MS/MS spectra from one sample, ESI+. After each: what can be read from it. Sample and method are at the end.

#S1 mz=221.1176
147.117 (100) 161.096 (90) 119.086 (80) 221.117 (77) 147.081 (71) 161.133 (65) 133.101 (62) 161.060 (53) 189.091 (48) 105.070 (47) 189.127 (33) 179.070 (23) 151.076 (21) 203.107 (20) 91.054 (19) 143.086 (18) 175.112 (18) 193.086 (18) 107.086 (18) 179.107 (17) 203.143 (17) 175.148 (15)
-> Fragments: 161.096 C11H13O+, 147.117 C11H15+, 119.086 C9H11+. Level 3: related to the [M+H]+ ion of Methyl jasmonate, CCC=CCC1C(=O)CCC1CC(=O)OC, with -H4 (-4.0313 Da). That gives C13H16O3 ([M+H]+). Treat the relationship as a lead only. Retention time: 9.3 min.

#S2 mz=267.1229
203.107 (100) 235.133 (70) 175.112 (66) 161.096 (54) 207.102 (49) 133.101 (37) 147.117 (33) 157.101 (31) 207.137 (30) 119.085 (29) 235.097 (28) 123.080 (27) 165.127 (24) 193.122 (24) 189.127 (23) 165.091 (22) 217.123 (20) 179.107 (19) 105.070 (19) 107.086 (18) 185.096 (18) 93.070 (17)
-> Fragments: 207.102 C12H15O3+, 203.107 C13H15O2+, 175.112 C12H15O+, 161.096 C11H13O+. Ion formula C14H19O5+; adduct and structure open. Retention time: 9.6 min.

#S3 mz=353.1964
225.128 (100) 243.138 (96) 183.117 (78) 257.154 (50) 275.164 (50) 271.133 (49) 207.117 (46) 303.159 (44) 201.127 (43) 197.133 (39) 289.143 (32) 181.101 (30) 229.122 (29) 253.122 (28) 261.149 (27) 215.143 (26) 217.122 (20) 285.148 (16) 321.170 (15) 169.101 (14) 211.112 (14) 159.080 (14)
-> Main product ions: 257.154 C17H21O2+, 243.138 C16H19O2+, 225.128 C16H17O+, 183.117 C14H15+. Ion formula C19H29O6+; adduct and structure open. Retention time: 9.3 min.

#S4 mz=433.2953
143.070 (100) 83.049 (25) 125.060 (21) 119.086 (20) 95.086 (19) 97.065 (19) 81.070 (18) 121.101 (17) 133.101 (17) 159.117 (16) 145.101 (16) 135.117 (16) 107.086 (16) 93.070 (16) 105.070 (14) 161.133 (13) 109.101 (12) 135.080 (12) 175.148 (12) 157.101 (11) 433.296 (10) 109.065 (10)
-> Ion formula C26H41O5+; adduct and structure open. Retention time: 9.3 min.

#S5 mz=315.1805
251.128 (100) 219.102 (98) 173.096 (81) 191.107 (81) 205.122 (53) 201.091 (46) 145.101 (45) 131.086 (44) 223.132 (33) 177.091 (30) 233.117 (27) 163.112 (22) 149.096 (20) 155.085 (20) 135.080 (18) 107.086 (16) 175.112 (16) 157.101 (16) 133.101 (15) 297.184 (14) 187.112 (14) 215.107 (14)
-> Likely formula C16H26O6 ([M+H]+, ion C16H27O6+). Retention time: 9.5 min.

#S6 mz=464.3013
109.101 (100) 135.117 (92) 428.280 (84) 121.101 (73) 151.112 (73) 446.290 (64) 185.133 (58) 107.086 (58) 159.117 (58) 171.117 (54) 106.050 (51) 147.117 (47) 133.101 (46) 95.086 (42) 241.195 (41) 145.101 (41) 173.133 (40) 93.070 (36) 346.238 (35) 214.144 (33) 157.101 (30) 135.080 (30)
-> Peaks explained: 135.117 C10H15+, 109.101 C8H13+. Ion formula C26H42NO6+; adduct and structure open. Retention time: 9.5 min.

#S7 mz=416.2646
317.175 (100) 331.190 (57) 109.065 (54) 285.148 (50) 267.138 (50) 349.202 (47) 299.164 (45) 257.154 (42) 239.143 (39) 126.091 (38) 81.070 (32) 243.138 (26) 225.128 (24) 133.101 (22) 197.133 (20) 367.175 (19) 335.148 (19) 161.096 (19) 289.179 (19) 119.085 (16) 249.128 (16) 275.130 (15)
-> Fragment formulas: 349.202 C20H29O5+, 331.190 C20H27O4+, 317.175 C19H25O4+, 299.164 C19H23O3+, 285.148 C18H21O3+, 109.065 C7H9O+. Ion formula C21H38NO7+; adduct and structure open. Retention time: 9.3 min.

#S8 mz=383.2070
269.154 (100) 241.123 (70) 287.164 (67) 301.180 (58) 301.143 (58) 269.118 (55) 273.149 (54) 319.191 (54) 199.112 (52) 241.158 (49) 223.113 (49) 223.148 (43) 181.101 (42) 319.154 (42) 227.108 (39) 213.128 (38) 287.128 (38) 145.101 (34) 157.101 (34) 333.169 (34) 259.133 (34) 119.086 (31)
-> Main product ions: 301.180 C19H25O3+, 301.143 C18H21O4+, 287.164 C18H23O3+, 269.154 C18H21O2+. Likely formula C20H30O7 ([M+H]+, ion C20H31O7+). Retention time: 9.6 min.

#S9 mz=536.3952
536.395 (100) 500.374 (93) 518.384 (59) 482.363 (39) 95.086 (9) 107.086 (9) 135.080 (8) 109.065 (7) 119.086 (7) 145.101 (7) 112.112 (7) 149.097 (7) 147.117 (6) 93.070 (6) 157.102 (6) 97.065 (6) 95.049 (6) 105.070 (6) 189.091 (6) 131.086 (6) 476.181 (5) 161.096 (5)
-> Assigned ions: 518.384 C31H52NO5+, 500.374 C31H50NO4+, 482.363 C31H48NO3+. Likely formula C31H53NO6 ([M+H]+, ion C31H54NO6+). Retention time: 9.6 min.

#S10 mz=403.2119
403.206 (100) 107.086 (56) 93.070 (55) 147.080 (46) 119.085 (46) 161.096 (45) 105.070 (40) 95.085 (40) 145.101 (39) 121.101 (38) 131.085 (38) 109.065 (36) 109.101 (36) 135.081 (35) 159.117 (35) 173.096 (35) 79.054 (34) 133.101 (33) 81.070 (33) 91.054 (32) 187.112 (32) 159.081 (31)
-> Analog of Canrenoic acid (CC12CCC(=O)C=C1C=CC1C2CCC2(C)C1CCC2(O)CCC(=O)O); mass difference +43.9898, +CO2. Formula C23H30O6, [M+H]+. The formula is firmer than the structure. Retention time: 9.7 min.

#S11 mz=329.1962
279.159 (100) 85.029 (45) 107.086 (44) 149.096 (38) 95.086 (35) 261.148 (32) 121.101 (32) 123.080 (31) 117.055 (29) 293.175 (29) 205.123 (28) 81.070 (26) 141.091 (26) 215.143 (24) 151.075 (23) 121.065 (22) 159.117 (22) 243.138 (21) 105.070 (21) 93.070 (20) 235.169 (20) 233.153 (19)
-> Main product ions: 279.159 C16H23O4+, 149.096 C10H13O+, 107.086 C8H11+, 85.029 C4H5O2+. Likely formula C17H28O6 ([M+H]+, ion C17H29O6+). Retention time: 9.5 min.

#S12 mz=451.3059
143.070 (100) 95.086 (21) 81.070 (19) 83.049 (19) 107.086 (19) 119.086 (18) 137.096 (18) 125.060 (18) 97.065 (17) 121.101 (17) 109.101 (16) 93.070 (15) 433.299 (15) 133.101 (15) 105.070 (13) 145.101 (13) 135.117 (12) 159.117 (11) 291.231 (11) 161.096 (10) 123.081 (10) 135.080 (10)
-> Ion formula C26H43O6+; adduct and structure open. Retention time: 9.7 min.

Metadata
Source given for the study: environmental samples
MS platform: Q Exactive
Method: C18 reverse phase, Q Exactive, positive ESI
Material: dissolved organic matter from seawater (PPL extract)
Extract: solid phase extraction (PPL), methanol
Title: Lab ETNP 2017 and 2018
Tags: DOM, marine metabolomes
MassIVE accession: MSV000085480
